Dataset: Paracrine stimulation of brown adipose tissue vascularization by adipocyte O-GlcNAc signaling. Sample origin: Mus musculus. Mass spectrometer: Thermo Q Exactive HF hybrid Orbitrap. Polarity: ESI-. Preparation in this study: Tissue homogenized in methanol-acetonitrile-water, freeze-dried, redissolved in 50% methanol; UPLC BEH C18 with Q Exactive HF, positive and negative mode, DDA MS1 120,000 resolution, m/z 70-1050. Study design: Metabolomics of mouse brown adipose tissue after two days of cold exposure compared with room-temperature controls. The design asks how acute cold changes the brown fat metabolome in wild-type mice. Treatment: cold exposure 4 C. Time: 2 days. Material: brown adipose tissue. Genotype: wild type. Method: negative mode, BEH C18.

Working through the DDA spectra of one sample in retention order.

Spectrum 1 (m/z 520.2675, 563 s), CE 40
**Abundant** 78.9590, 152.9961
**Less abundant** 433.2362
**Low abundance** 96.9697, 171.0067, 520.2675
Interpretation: Composition C24H43NO9P-; not identified further. Class: Glycerophospholipids. (p = 1.00).
Annotated peaks: 78.9590 O3P-; 96.9697 H2O4P-; 152.9961 C3H6O5P-; 171.0067 C3H8O6P-; 433.2362 C21H38O7P- (C3H5NO2 lost); 520.2675 C24H43NO9P- precursor

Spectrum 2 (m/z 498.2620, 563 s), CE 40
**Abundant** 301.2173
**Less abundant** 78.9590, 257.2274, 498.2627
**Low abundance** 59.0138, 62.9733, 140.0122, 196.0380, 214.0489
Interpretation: Fragments are those of a lysophosphatidylethanolamine. Mass fits LPE 20:5, C25H42NO7P, as [M-H]-. The chain is known only by its carbons and double bonds.
Annotated peaks: 59.0138 C2H3O2-; 78.9590 O3P-; 140.0122 C2H7NO4P-; 214.0489 C5H13NO6P-; 257.2274 C19H29-; 301.2173 C20H29O2-; 498.2627 C25H41NO7P- precursor

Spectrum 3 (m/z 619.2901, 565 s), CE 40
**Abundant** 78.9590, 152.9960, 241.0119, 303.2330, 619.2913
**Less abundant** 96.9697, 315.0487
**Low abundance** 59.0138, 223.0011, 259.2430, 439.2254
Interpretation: Lipid: LPI 20:4 (C29H49O12P, [M-H]-).
Annotated peaks: 59.0138 C2H3O2-; 78.9590 O3P-; 96.9697 H2O4P-; 152.9960 C3H6O5P-; 241.0119 C6H10O8P-; 303.2330 C20H31O2-; 315.0487 C9H16O10P-; 439.2254 C23H36O6P-; 619.2913 C29H48O12P- precursor

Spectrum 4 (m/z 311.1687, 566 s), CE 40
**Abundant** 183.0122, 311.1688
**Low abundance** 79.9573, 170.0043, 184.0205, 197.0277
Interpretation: Likely formula C17H28O3S ([M-H]-, ion C17H27O3S-). Class: Benzene and substituted derivatives. (p = 0.99).
Chance of each structure for C17H28O3S [M-H]-: 4-undecan-3-ylbenzenesulfonic acid, CCCCCCCCC(CC)c1ccc(S(=O)(=O)O)cc1: 0.13; 4-undecan-6-ylbenzenesulfonic acid, CCCCCC(CCCCC)c1ccc(S(=O)(=O)O)cc1: 0.11; C11-LAS, CCCCCCC(CCCC)c1ccc(S(=O)(=O)O)cc1: 0.07; 4-undecan-2-ylbenzenesulfonic acid, CCCCCCCCCC(C)c1ccc(S(=O)(=O)O)cc1: 0.07; not listed: 0.62
Annotated peaks: 183.0122 C8H7O3S-; 197.0277 C9H9O3S-; 311.1688 C17H27O3S- precursor

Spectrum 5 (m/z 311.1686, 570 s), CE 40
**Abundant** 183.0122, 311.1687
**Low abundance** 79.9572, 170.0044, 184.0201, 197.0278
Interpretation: Likely formula C17H28O3S ([M-H]-, ion C17H27O3S-). Class: Benzene and substituted derivatives. (p = 0.99).
Chance of each structure for C17H28O3S [M-H]-: 4-undecan-3-ylbenzenesulfonic acid, CCCCCCCCC(CC)c1ccc(S(=O)(=O)O)cc1: 0.13; 4-undecan-6-ylbenzenesulfonic acid, CCCCCC(CCCCC)c1ccc(S(=O)(=O)O)cc1: 0.11; C11-LAS, CCCCCCC(CCCC)c1ccc(S(=O)(=O)O)cc1: 0.07; 4-undecan-2-ylbenzenesulfonic acid, CCCCCCCCCC(C)c1ccc(S(=O)(=O)O)cc1: 0.07; not listed: 0.62
Annotated peaks: 183.0122 C8H7O3S-; 197.0278 C9H9O3S-; 311.1687 C17H27O3S- precursor

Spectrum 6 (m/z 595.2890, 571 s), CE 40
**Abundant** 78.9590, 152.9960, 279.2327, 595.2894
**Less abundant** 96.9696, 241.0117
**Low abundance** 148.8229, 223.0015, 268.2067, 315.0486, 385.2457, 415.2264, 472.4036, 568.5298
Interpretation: LPI 18:2, C27H49O12P, [M-H]-; lysophosphatidylinositol by its class-specific fragments. Double-bond position and branching are not determined.
Annotated peaks: 78.9590 O3P-; 96.9696 H2O4P-; 152.9960 C3H6O5P-; 241.0117 C6H10O8P-; 279.2327 C18H31O2-; 315.0486 C9H16O10P-; 415.2264 C21H36O6P-; 595.2894 C27H48O12P- precursor

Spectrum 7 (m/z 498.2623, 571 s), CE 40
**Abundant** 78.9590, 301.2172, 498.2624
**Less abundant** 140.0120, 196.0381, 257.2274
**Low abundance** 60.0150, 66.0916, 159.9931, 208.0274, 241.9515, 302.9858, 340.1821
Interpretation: Fragments are those of a lysophosphatidylethanolamine. Mass fits LPE 20:5, C25H42NO7P, as [M-H]-.
Annotated peaks: 78.9590 O3P-; 140.0120 C2H7NO4P-; 196.0381 C5H11NO5P-; 257.2274 C19H29-; 301.2172 C20H29O2-; 498.2624 C25H41NO7P- precursor

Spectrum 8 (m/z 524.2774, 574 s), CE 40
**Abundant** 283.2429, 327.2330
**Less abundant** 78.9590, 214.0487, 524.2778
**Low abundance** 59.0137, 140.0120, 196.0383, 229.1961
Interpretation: LPE 22:6, C27H44NO7P, [M-H]-; lysophosphatidylethanolamine by its class-specific fragments.
Annotated peaks: 59.0137 C2H3O2-; 78.9590 O3P-; 140.0120 C2H7NO4P-; 214.0487 C5H13NO6P-; 229.1961 C17H25-; 283.2429 C21H31-; 327.2330 C22H31O2-; 524.2778 C27H43NO7P- precursor

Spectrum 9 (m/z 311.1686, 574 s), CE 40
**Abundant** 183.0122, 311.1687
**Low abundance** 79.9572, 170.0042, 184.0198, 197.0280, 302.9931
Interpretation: Likely formula C17H28O3S ([M-H]-, ion C17H27O3S-). Class: Benzene and substituted derivatives. (p = 0.99).
Chance of each structure for C17H28O3S [M-H]-: 4-undecan-3-ylbenzenesulfonic acid, CCCCCCCCC(CC)c1ccc(S(=O)(=O)O)cc1: 0.13; 4-undecan-6-ylbenzenesulfonic acid, CCCCCC(CCCCC)c1ccc(S(=O)(=O)O)cc1: 0.11; C11-LAS, CCCCCCC(CCCC)c1ccc(S(=O)(=O)O)cc1: 0.07; 4-undecan-2-ylbenzenesulfonic acid, CCCCCCCCCC(C)c1ccc(S(=O)(=O)O)cc1: 0.07; not listed: 0.62
Annotated peaks: 183.0122 C8H7O3S-; 197.0280 C9H9O3S-; 311.1687 C17H27O3S- precursor

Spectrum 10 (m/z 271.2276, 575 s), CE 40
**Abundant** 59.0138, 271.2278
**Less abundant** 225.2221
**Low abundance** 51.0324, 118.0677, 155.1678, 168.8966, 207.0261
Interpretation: Composition C16H31O3-; not identified further. (p = 0.92).
Annotated peaks: 59.0138 C2H3O2-; 225.2221 C15H29O- (CH2O2 lost); 271.2278 C16H31O3- precursor

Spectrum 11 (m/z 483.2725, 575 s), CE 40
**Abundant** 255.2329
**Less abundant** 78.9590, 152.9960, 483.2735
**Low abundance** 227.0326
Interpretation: Fragments are those of a lysophosphatidylglycerol. Mass fits LPG 16:0, C22H45O9P, as [M-H]-.
Annotated peaks: 78.9590 O3P-; 152.9960 C3H6O5P-; 255.2329 C16H31O2-; 483.2735 C22H44O9P- precursor

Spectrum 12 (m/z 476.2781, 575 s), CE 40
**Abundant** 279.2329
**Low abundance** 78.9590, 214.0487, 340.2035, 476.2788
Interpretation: Level 3: LPE 18:2 | C23H44NO7P | [M-H]-.
Annotated peaks: 78.9590 O3P-; 279.2329 C18H31O2-; 476.2788 C23H43NO7P- precursor

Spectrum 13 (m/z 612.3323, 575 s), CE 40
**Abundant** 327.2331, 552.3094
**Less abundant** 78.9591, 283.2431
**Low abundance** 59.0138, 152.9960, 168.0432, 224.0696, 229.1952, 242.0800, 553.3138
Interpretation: Level 3: LPC 22:6 | C30H50NO7P | [M+HCOO]-.
Annotated peaks: 59.0138 C2H3O2-; 78.9591 O3P-; 152.9960 C3H6O5P-; 168.0432 C4H11NO4P-; 242.0800 C7H17NO6P-; 283.2431 C21H31-; 327.2331 C22H31O2-; 552.3094 C29H47NO7P- (C2H4O2 lost)

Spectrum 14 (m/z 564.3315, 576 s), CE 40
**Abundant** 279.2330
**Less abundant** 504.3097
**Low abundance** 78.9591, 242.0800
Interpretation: [M+HCOO]- of LPC 18:2, C26H50NO7P (rule-based lipid annotation). The chain is known only by its carbons and double bonds.
Annotated peaks: 78.9591 O3P-; 279.2330 C18H31O2-; 504.3097 C25H47NO7P- (C2H4O2 lost)

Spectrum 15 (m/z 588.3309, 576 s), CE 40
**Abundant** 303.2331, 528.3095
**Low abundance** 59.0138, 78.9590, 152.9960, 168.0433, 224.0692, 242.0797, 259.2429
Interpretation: Lipid: LPC 20:4 (C28H50NO7P, [M+HCOO]-). The chain is known only by its carbons and double bonds.
Annotated peaks: 78.9590 O3P-; 242.0797 C7H17NO6P-; 259.2429 C19H31-; 303.2331 C20H31O2-; 528.3095 C27H47NO7P- (C2H4O2 lost)

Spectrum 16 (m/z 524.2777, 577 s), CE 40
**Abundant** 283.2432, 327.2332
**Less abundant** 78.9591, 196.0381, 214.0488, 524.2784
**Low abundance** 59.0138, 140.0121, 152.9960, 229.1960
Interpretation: Lipid: LPE 22:6 (C27H44NO7P, [M-H]-).
Annotated peaks: 59.0138 C2H3O2-; 78.9591 O3P-; 140.0121 C2H7NO4P-; 196.0381 C5H11NO5P-; 214.0488 C5H13NO6P-; 229.1960 C17H25-; 283.2432 C21H31-; 327.2332 C22H31O2-; 524.2784 C27H43NO7P- precursor

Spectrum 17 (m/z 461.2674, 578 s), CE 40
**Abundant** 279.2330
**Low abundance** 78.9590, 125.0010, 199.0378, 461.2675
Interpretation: Likely formula C23H43O7P ([M-H]-, ion C23H42O7P-). Class: Glycerophospholipids. (p = 0.99).
Chance of each structure for C23H43O7P [M-H]-: CCCCCC=CCC=CCCCCCCCC(=O)OCC(O)COP(=O)(O)OCC: 0.50; CCCCCC=CCC=CCCCCCCCC(=O)OC(CO)COP(=O)(O)OCC (in silico): 0.04; not listed: 0.46
Annotated peaks: 78.9590 O3P-; 279.2330 C18H31O2-; 461.2675 C23H42O7P- precursor

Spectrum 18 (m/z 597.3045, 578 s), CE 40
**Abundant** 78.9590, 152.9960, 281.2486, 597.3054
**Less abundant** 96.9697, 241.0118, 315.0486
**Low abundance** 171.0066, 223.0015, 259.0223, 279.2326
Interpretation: Level 3: LPI 18:1 | C27H51O12P | [M-H]-.
Annotated peaks: 78.9590 O3P-; 96.9697 H2O4P-; 152.9960 C3H6O5P-; 223.0015 C6H8O7P-; 241.0118 C6H10O8P-; 281.2486 C18H33O2-; 315.0486 C9H16O10P-; 597.3054 C27H50O12P- precursor

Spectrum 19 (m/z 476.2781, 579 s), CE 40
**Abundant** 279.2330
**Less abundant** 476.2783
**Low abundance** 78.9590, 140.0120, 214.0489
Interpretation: [M-H]- of LPE 18:2, C23H44NO7P (rule-based lipid annotation).
Annotated peaks: 78.9590 O3P-; 279.2330 C18H31O2-; 476.2783 C23H43NO7P- precursor

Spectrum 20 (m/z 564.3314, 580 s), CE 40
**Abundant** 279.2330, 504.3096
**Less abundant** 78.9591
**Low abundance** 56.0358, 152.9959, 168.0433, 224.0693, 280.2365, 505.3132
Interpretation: Level 3: LPC 18:2 | C26H50NO7P | [M+HCOO]-.
Annotated peaks: 78.9591 O3P-; 224.0693 C7H15NO5P-; 279.2330 C18H31O2-; 504.3096 C25H47NO7P- (C2H4O2 lost)

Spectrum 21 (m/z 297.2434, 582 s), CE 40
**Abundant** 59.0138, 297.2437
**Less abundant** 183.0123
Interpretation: Composition C18H33O3-; not identified further. (p = 0.99).
Annotated peaks: 59.0138 C2H3O2-; 297.2437 C18H33O3- precursor

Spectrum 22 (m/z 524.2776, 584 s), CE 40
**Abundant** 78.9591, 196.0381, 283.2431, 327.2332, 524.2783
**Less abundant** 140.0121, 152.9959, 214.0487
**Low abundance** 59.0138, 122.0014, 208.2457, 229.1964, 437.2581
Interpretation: Level 3: LPE 22:6 | C27H44NO7P | [M-H]-.
Annotated peaks: 59.0138 C2H3O2-; 78.9591 O3P-; 140.0121 C2H7NO4P-; 152.9959 C3H6O5P-; 196.0381 C5H11NO5P-; 214.0487 C5H13NO6P-; 229.1964 C17H25-; 283.2431 C21H31-; 327.2332 C22H31O2-; 524.2783 C27H43NO7P- precursor

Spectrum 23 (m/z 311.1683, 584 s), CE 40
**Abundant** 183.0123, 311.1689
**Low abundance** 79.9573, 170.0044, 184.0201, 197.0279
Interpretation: Likely formula C17H28O3S ([M-H]-, ion C17H27O3S-). Class: Benzene and substituted derivatives. (p = 0.99).
Chance of each structure for C17H28O3S [M-H]-: 4-undecan-3-ylbenzenesulfonic acid, CCCCCCCCC(CC)c1ccc(S(=O)(=O)O)cc1: 0.13; 4-undecan-6-ylbenzenesulfonic acid, CCCCCC(CCCCC)c1ccc(S(=O)(=O)O)cc1: 0.11; C11-LAS, CCCCCCC(CCCC)c1ccc(S(=O)(=O)O)cc1: 0.07; 4-undecan-2-ylbenzenesulfonic acid, CCCCCCCCCC(C)c1ccc(S(=O)(=O)O)cc1: 0.07; not listed: 0.62
Annotated peaks: 183.0123 C8H7O3S-; 197.0279 C9H9O3S-; 311.1689 C17H27O3S- precursor

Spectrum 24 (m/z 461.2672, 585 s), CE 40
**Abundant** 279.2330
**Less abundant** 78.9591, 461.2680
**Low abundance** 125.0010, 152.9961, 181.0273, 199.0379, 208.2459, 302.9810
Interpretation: Likely formula C23H43O7P ([M-H]-, ion C23H42O7P-). Class: Glycerophospholipids. (p = 0.99).
Chance of each structure for C23H43O7P [M-H]-: CCCCCC=CCC=CCCCCCCCC(=O)OCC(O)COP(=O)(O)OCC: 0.50; CCCCCC=CCC=CCCCCCCCC(=O)OC(CO)COP(=O)(O)OCC (in silico): 0.04; not listed: 0.46
Annotated peaks: 78.9591 O3P-; 125.0010 C2H6O4P-; 181.0273 C5H10O5P-; 279.2330 C18H31O2-; 461.2680 C23H42O7P- precursor

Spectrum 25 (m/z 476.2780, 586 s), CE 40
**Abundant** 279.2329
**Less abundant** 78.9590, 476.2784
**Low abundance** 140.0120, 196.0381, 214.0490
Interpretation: LPE 18:2, C23H44NO7P, [M-H]-; lysophosphatidylethanolamine by its class-specific fragments.
Annotated peaks: 78.9590 O3P-; 140.0120 C2H7NO4P-; 196.0381 C5H11NO5P-; 279.2329 C18H31O2-; 476.2784 C23H43NO7P- precursor

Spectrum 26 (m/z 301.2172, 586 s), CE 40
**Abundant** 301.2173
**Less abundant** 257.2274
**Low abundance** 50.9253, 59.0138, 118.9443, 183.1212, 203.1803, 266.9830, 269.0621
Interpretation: Composition C20H29O2-; not identified further. Class: Fatty Acyls. May be an in-source fragment. (p = 1.00).
Annotated peaks: 59.0138 C2H3O2-; 203.1803 C15H23- (C5H6O2 lost); 257.2274 C19H29- (CO2 lost); 301.2173 C20H29O2- precursor

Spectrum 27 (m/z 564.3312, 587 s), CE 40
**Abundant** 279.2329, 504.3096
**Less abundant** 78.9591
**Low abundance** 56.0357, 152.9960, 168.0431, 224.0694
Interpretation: lysophosphatidylcholine; LPC 18:2; C26H50NO7P; [M+HCOO]-.
Annotated peaks: 78.9591 O3P-; 152.9960 C3H6O5P-; 224.0694 C7H15NO5P-; 279.2329 C18H31O2-; 504.3096 C25H47NO7P- (C2H4O2 lost)

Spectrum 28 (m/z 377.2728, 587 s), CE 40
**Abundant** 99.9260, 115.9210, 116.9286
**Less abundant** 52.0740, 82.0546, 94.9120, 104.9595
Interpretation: Unassigned.

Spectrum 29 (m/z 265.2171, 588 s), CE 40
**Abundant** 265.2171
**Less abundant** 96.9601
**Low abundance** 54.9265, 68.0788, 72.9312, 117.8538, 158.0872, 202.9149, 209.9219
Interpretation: No confident match or formula.

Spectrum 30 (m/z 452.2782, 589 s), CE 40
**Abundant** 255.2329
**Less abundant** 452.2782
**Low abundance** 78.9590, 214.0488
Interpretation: LPE 16:0, C21H44NO7P, [M-H]-; lysophosphatidylethanolamine by its class-specific fragments. The spectrum gives chain length, not branching or attachment site.
Annotated peaks: 78.9590 O3P-; 255.2329 C16H31O2-; 452.2782 C21H43NO7P- precursor
